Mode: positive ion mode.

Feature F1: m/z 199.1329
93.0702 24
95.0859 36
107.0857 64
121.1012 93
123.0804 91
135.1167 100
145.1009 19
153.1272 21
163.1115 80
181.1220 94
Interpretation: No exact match. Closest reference: Loliolide, CC1(C)CC(O)CC2(C)OC(=O)C=C12 ([M+H]+ 197.1172), shifted by +2.0157 (+H2). Ion C11H19O3+, neutral C11H18O3. Treat the relationship as a lead only. RT = 337 s.
Peak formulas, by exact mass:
  93.0702 C7H9+
  95.0859 C7H11+
  107.0857 C8H11+ loss of C3H8O3
  145.1009 C11H13+ loss of 3 H2O
  153.1272 C10H17O+ loss of CH2O2
  163.1115 C11H15O+ loss of 2 H2O
  181.1220 C11H17O2+ loss of H2O

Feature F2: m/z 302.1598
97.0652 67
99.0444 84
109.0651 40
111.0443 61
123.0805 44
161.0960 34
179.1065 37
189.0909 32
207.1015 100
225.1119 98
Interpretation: Ion C14H24NO6+, likely [M+NH4]+ of C14H20O6; structure open. Confidence 0.99. RT = 339 s.
Peak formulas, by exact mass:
  97.0652 C6H9O+
  99.0444 C5H7O2+
  109.0651 C7H9O+
  111.0443 C6H7O2+
  161.0960 C11H13O+
  179.1065 C11H15O2+
  189.0909 C12H13O2+
  207.1015 C12H15O3+ loss of C2H9NO3
  225.1119 C12H17O4+ loss of C2H7NO2

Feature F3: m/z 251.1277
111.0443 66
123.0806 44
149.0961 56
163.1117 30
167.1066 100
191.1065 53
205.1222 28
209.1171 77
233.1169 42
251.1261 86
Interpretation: Unassigned. RT = 343 s

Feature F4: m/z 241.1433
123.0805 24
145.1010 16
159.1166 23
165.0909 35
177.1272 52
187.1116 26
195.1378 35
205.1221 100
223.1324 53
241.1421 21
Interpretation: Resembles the [M+H]+ spectrum of 5,8-Dihydroxy-3,5,8-trimethyl-4a,5,6,7,7a,8,9,9a-octahydroazuleno[6,5-b]furan-2(4H)-one (CC1=C2CC3C(CCC3(C)O)C(C)(O)CC2OC1=O, m/z 267.1591); the precursor differs by -C2H2. Formula C13H20O4, [M+H]+. The link is tentative. RT = 349 s.
Peak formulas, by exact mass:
  145.1010 C11H13+ loss of C2H8O4
  159.1166 C12H15+ loss of CH6O4
  165.0909 C10H13O2+ loss of C3H8O2
  177.1272 C12H17O+ loss of CH2O2 + H2O
  187.1116 C13H15O+ loss of 3 H2O
  205.1221 C13H17O2+ loss of 2 H2O
  223.1324 C13H19O3+ loss of H2O
  241.1421 C13H21O4+ (precursor)

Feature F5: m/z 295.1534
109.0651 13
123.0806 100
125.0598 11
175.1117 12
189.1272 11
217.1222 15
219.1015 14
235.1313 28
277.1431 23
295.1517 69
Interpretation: No confident match or formula. RT = 351 s

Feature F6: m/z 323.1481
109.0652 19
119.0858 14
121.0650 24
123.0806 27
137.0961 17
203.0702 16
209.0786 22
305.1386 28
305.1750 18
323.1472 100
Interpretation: No annotation. RT = 358 s

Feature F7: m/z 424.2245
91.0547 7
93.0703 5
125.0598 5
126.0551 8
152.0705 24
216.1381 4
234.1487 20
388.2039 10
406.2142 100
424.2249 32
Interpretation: Ion C23H35ClNO4+, likely [M+H]+ of C23H34ClNO4; structure open. Confidence 0.90. RT = 369 s.
Peak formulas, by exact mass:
  91.0547 C7H7+
  93.0703 C7H9+
  125.0598 C7H9O2+
  126.0551 C6H8NO2+
  152.0705 C8H10NO2+
  216.1381 C14H18NO+
  234.1487 C14H20NO2+
  388.2039 C23H31ClNO2+ loss of 2 H2O
  406.2142 C23H33ClNO3+ loss of H2O
  424.2249 C23H35ClNO4+ (precursor)

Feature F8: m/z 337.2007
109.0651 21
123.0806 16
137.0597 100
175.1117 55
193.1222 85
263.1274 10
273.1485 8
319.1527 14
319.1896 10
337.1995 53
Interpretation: Not annotated. RT = 376 s

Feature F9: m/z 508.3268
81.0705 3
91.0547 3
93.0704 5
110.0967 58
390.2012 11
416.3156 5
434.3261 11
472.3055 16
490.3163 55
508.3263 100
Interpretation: Composition C28H46NO7+; not identified further. Confidence 1.00. RT = 376 s.
Peak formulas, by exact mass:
  81.0705 C6H9+
  91.0547 C7H7+
  93.0704 C7H9+
  110.0967 C7H12N+
  416.3156 C26H42NO3+ loss of C2H4O4
  434.3261 C26H44NO4+ loss of C2H2O3
  472.3055 C28H42NO5+ loss of 2 H2O
  490.3163 C28H44NO6+ loss of H2O
  508.3263 C28H46NO7+ (precursor)

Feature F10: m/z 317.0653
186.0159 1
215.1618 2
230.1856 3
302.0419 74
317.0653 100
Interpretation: Composition C16H13O7+; not identified further. Likely class: Flavonoids. Confidence 1.00. RT = 387 s.
Peak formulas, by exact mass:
  302.0419 C15H10O7+•
  317.0653 C16H13O7+ (precursor)

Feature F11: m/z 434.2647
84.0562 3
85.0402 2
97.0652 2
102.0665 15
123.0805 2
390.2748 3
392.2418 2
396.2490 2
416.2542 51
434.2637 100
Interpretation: Ion C23H36N3O5+, likely [M+H]+ of C23H35N3O5; structure open. Confidence 0.71. RT = 389 s.
Peak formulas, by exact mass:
  84.0562 C3H6N3+
  97.0652 C6H9O+
  102.0665 C3H8N3O+
  390.2748 C22H36N3O3+ loss of CO2
  396.2490 C20H34N3O5+ loss of C3H2
  416.2542 C23H34N3O4+ loss of H2O
  434.2637 C23H36N3O5+ (precursor)

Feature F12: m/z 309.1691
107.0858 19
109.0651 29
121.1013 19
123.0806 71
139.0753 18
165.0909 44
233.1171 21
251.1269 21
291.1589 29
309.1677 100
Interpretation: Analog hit: artemisinin | CC1CCC2C(C)C(=O)OC3OC4(C)CCC1C32OO4 | [M+H-H2O]+ | delta +44.0262 | +C2H4O. That gives C17H25O5+. The link is tentative. RT = 393 s.
Peak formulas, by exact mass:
  107.0858 C8H11+
  109.0651 C7H9O+
  139.0753 C8H11O2+
  165.0909 C10H13O2+
  233.1171 C14H17O3+ loss of C3H8O2
  291.1589 C17H23O4+ loss of H2O
  309.1677 C17H25O5+ (precursor)

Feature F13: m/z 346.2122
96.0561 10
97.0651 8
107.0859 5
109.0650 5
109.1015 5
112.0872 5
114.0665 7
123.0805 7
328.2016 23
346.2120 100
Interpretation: Formula only (level 4): C19H27N3O3, [M+H]+. RT = 406 s.
Peak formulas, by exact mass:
  96.0561 C4H6N3+
  97.0651 C6H9O+
  107.0859 C8H11+
  109.0650 C7H9O+
  109.1015 C8H13+
  112.0872 C5H10N3+
  114.0665 C4H8N3O+
  328.2016 C19H26N3O2+ loss of H2O
  346.2120 C19H28N3O3+ (precursor)

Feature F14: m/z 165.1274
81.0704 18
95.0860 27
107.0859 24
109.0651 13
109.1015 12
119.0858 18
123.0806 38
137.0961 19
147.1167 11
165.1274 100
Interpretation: Composition C11H17O+; not identified further. Likely class: Organooxygen compounds. Confidence 1.00. RT = 411 s.
Peak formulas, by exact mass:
  81.0704 C6H9+ loss of C5H8O
  95.0860 C7H11+ loss of C4H6O
  107.0859 C8H11+ loss of C3H6O
  109.0651 C7H9O+ loss of C4H8
  109.1015 C8H13+ loss of C3H4O
  119.0858 C9H11+ loss of C2H6O
  165.1274 C11H17O+ (precursor)

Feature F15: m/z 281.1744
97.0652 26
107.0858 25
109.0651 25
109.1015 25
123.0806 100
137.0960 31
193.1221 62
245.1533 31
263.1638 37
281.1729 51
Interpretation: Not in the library, but it fragments like 1,7,7-Trimethyl-1,2,3,3a,5a,6,7,8-Octahydrocyclopenta[c]pentalene-4-Carboxylic Acid (CC1CCC2C(C(=O)O)=CC3CC(C)(C)CC132) offset by +46.0055 = +CH2O2. So [M+H]+ of C16H24O4. The link is tentative. RT = 422 s.
Peak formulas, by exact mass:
  97.0652 C6H9O+
  107.0858 C8H11+
  109.1015 C8H13+
  193.1221 C12H17O2+ loss of C4H8O2
  245.1533 C16H21O2+ loss of 2 H2O
  263.1638 C16H23O3+ loss of H2O
  281.1729 C16H25O4+ (precursor)

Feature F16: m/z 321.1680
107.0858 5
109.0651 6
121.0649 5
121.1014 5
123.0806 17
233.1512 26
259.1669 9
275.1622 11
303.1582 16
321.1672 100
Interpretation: Ion C16H26NaO5+, likely [M+Na]+ of C16H26O5; structure open. Confidence 0.93. RT = 423 s.
Chance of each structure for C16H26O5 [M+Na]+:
  CC1CCC2(C)C(C)C(O)OC3OC4(C)CCC1C32OO4 (13%)
  CC1CCC2C(C)C(O)OC3OC4(C)CCC1C32COO4 (7%)
  CC1CCC2C(C)C(O)OC3OC4(C)CCCC1C32OO4 (3%)
  other (77%)
Peak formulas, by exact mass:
  107.0858 C8H11+
  109.0651 C7H9O+
  121.0649 C8H9O+
  233.1512 C13H22NaO2+ loss of C3H4O3
  259.1669 C15H24NaO2+ loss of CH2O3
  275.1622 C15H24NaO3+ loss of CH2O2
  321.1672 C16H26NaO5+ (precursor)

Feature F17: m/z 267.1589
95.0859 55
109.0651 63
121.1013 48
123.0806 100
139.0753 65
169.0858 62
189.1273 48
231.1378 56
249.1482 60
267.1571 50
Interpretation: No confident match or formula. RT = 439 s

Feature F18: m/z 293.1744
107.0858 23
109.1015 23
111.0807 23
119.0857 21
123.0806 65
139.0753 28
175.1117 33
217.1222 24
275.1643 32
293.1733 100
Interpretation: No annotation. RT = 444 s

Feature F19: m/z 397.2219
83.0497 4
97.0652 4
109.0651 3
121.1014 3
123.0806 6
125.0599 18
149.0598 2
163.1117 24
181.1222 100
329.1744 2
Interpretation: Tentative composition C21H33O7+. Confidence 0.77. RT = 445 s.
Peak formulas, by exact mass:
  125.0599 C7H9O2+
  163.1117 C11H15O+
  181.1222 C11H17O2+

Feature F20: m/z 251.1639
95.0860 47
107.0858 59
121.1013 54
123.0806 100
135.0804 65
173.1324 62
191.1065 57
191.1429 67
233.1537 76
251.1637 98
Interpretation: Level 3: related to the [M+H]+ ion of alpha-Cyperone, C=C(C)C1C=C2C(C)C(=O)CCC2(C)CC1, with +O2 (+31.9898 Da). So [M+H]+ of C15H22O3. The formula is firmer than the structure. RT = 445 s.
Peak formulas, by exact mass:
  95.0860 C7H11+
  107.0858 C8H11+
  173.1324 C13H17+ loss of C2H6O3
  191.1065 C12H15O2+ loss of C3H8O
  191.1429 C13H19O+ loss of C2H4O2
  233.1537 C15H21O2+ loss of H2O
  251.1637 C15H23O3+ (precursor)

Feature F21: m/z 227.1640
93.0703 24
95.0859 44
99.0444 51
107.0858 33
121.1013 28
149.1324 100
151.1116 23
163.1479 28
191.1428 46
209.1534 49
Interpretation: Composition C13H23O3+; not identified further. Confidence 1.00. RT = 447 s.
Peak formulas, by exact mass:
  93.0703 C7H9+
  95.0859 C7H11+
  99.0444 C5H7O2+
  107.0858 C8H11+
  149.1324 C11H17+ loss of C2H6O3
  151.1116 C10H15O+ loss of C3H8O2
  163.1479 C12H19+ loss of CH2O2 + H2O
  191.1428 C13H19O+ loss of 2 H2O
  209.1534 C13H21O2+ loss of H2O

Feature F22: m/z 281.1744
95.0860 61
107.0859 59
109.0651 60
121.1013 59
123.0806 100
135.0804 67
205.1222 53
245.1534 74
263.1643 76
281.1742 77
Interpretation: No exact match. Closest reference: 5-hydroxyculmorin, CC1(C)C(O)CCC2(C)C3C(O)CC2(C)C(O)C31 ([M+H-H2O]+ 237.1849), shifted by +43.9898 (+CO2). That gives C16H25O4+. The formula is firmer than the structure. RT = 449 s.
Peak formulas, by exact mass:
  95.0860 C7H11+
  107.0859 C8H11+
  109.0651 C7H9O+
  205.1222 C13H17O2+ loss of C3H8O2
  245.1534 C16H21O2+ loss of 2 H2O
  263.1643 C16H23O3+ loss of H2O
  281.1742 C16H25O4+ (precursor)

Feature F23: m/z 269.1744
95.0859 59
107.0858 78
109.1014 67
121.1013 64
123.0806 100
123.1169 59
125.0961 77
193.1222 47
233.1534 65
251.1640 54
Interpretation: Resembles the [M+H-H2O]+ spectrum of artemisinin (CC1CCC2C(C)C(=O)OC3OC4(C)CCC1C32OO4, m/z 265.1434); the precursor differs by +H4. That gives C15H25O4+. Treat the relationship as a lead only. RT = 450 s.
Peak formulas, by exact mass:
  95.0859 C7H11+
  107.0858 C8H11+
  109.1014 C8H13+
  123.1169 C9H15+
  125.0961 C8H13O+
  193.1222 C12H17O2+ loss of C3H8O2
  233.1534 C15H21O2+ loss of 2 H2O
  251.1640 C15H23O3+ loss of H2O

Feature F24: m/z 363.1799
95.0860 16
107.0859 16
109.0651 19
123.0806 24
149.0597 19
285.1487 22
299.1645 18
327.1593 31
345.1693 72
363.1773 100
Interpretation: Not annotated. RT = 468 s

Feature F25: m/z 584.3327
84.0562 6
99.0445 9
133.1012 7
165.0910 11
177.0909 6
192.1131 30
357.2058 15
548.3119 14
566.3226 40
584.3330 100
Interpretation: Composition C32H46N3O7+; not identified further. Confidence 0.93. RT = 476 s.
Chance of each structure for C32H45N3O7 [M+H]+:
  CCNC(CCC1=CCNC(N)=C1)COc1cc(C2CC(O)CC(CCc3ccc(O)c(OC)c3)O2)cc(OC)c1O (10%)
  other (90%)
Peak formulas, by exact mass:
  84.0562 C3H6N3+
  99.0445 C5H7O2+
  165.0910 C10H13O2+
  177.0909 C11H13O2+
  192.1131 C10H14N3O+
  357.2058 C22H29O4+
  548.3119 C32H42N3O5+ loss of 2 H2O
  566.3226 C32H44N3O6+ loss of H2O
  584.3330 C32H46N3O7+ (precursor)

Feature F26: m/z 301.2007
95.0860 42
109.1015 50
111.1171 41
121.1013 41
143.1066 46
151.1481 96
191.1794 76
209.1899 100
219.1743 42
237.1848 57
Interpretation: Ion C16H29O5+, likely [M+H]+ of C16H28O5; structure open. Confidence 0.88. RT = 476 s.
Peak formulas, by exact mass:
  95.0860 C7H11+
  109.1015 C8H13+
  111.1171 C8H15+
  143.1066 C8H15O2+
  151.1481 C11H19+
  191.1794 C14H23+
  209.1899 C14H25O+ loss of C2H4O4
  219.1743 C15H23O+ loss of CH6O4
  237.1848 C15H25O2+ loss of CH2O2 + H2O

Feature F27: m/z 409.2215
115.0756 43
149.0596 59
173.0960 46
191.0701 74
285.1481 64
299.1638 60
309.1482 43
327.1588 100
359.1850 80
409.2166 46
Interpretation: Ion C22H33O7+, likely [M+H]+ of C22H32O7; structure open. Confidence 0.88. RT = 480 s.
Peak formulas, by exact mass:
  115.0756 C6H11O2+
  149.0596 C9H9O2+
  173.0960 C12H13O+
  191.0701 C11H11O3+
  299.1638 C19H23O3+
  309.1482 C20H21O3+
  327.1588 C20H23O4+ loss of C2H10O3
  359.1850 C21H27O5+ loss of CH6O2

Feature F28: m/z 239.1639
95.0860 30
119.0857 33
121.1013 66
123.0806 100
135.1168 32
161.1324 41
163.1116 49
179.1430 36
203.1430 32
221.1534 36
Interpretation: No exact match. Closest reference: Walleminone, C=C1CC(O)C(O)C(C)C(=O)CC2C1CC2(C)C ([M+H]+ 253.1798), shifted by -14.0157 (-CH2). So [M+H]+ of C14H22O3. Treat the relationship as a lead only. RT = 522 s.
Peak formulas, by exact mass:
  95.0860 C7H11+
  119.0857 C9H11+
  161.1324 C12H17+ loss of C2H6O3
  163.1116 C11H15O+ loss of C3H8O2
  179.1430 C12H19O+ loss of C2H4O2
  203.1430 C14H19O+ loss of 2 H2O
  221.1534 C14H21O2+ loss of H2O

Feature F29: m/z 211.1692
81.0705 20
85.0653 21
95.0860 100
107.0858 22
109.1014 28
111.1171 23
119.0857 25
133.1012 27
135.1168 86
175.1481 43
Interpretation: Ion C13H23O2+, likely [M+H]+ of C13H22O2; structure open. Confidence 0.80. RT = 535 s.
Peak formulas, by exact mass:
  81.0705 C6H9+
  85.0653 C5H9O+
  95.0860 C7H11+
  107.0858 C8H11+
  109.1014 C8H13+
  111.1171 C8H15+
  175.1481 C13H19+ loss of 2 H2O

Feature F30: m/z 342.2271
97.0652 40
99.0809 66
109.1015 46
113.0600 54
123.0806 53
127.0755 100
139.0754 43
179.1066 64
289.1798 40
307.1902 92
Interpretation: Composition C18H32NO5+; not identified further. Confidence 1.00. RT = 537 s.
Peak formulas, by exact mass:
  97.0652 C6H9O+
  99.0809 C6H11O+
  109.1015 C8H13+
  113.0600 C6H9O2+
  127.0755 C7H11O2+
  139.0754 C8H11O2+
  179.1066 C11H15O2+
  289.1798 C18H25O3+ loss of 2 H2O + NH3
  307.1902 C18H27O4+ loss of H2O + NH3

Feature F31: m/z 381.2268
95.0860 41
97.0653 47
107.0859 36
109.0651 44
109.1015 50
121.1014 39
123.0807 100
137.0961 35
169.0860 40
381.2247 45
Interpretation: Composition C21H33O6+; not identified further. Confidence 0.99. RT = 538 s.
Peak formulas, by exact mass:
  95.0860 C7H11+
  97.0653 C6H9O+
  107.0859 C8H11+
  109.0651 C7H9O+
  109.1015 C8H13+
  169.0860 C9H13O3+
  381.2247 C21H33O6+ (precursor)

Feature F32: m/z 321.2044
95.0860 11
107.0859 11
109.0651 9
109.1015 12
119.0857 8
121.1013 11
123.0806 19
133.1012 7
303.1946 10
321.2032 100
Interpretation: Composition C17H30NaO4+; not identified further. Another ion of the same compound would help confirm this. Confidence 0.92. RT = 542 s.
Peak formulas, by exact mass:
  95.0860 C7H11+
  107.0859 C8H11+
  109.0651 C7H9O+
  109.1015 C8H13+
  119.0857 C9H11+
  321.2032 C17H30NaO4+ (precursor)

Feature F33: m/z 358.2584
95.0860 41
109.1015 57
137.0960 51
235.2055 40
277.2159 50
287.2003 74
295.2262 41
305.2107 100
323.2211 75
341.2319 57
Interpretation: Ion C19H36NO5+, likely [M+NH4]+ of C19H32O5; structure open. Confidence 0.98. RT = 549 s.
Peak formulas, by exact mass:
  95.0860 C7H11+
  109.1015 C8H13+
  235.2055 C16H27O+
  277.2159 C18H29O2+ loss of CH7NO3
  287.2003 C19H27O2+ loss of H9NO3
  305.2107 C19H29O3+ loss of 2 H2O + NH3
  341.2319 C19H33O5+ loss of NH3

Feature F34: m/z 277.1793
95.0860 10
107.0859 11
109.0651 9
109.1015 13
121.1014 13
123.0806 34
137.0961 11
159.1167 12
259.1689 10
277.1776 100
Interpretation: No confident match or formula. RT = 560 s

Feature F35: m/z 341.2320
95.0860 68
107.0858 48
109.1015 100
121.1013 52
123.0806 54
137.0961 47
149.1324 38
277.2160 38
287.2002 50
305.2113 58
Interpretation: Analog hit: 8-hydroxy-8-(3-octyloxiran-2-yl)octanoic acid | CCCCCCCCC1OC1C(O)CCCCCCC(=O)O | [M+H-H2O]+ | delta +43.9898 | +CO2. That gives C19H33O5+. The link is tentative. RT = 560 s.
Peak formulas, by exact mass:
  95.0860 C7H11+
  107.0858 C8H11+
  109.1015 C8H13+
  149.1324 C11H17+
  277.2160 C18H29O2+ loss of CH2O2 + H2O
  287.2002 C19H27O2+ loss of 3 H2O
  305.2113 C19H29O3+ loss of 2 H2O

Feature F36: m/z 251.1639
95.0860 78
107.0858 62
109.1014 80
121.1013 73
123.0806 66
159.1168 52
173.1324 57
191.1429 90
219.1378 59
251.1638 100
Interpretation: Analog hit: 5-hydroxyculmorin | CC1(C)C(O)CCC2(C)C3C(O)CC2(C)C(O)C31 | [M+H-H2O]+ | delta +13.9793 | +O -H2. Ion formula C15H23O3+. Suggests CH2 oxidized to a carbonyl. Treat the relationship as a lead only. RT = 562 s.
Peak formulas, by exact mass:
  95.0860 C7H11+
  107.0858 C8H11+
  109.1014 C8H13+
  159.1168 C12H15+ loss of C3H8O3
  173.1324 C13H17+ loss of C2H6O3
  191.1429 C13H19O+ loss of C2H4O2
  251.1638 C15H23O3+ (precursor)

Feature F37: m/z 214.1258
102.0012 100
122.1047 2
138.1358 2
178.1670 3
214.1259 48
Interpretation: Best structure, with high confidence: Octhilinone, CCCCCCCCn1sccc1=O (C11H19NOS, [M+H]+). Confidence 0.94. RT = 562 s.
Chance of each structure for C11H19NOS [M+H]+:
  Octhilinone, CCCCCCCCn1sccc1=O (94%)
  other (6%)
Peak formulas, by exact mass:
  102.0012 C3H4NOS+
  214.1259 C11H20NOS+ (precursor)

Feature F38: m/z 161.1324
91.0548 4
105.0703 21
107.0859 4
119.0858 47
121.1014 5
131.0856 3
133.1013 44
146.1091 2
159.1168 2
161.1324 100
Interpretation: Composition C12H17+; not identified further. Confidence 1.00. RT = 565 s.
Peak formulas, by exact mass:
  91.0548 C7H7+ loss of C5H10
  105.0703 C8H9+ loss of C4H8
  107.0859 C8H11+ loss of C4H6
  119.0858 C9H11+ loss of C3H6
  131.0856 C10H11+ loss of C2H6
  161.1324 C12H17+ (precursor)

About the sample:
Source given for the study: environmental samples
Instrument: Q Exactive
Material: seawater dissolved organic matter
Extract: PPL solid-phase extraction
Project: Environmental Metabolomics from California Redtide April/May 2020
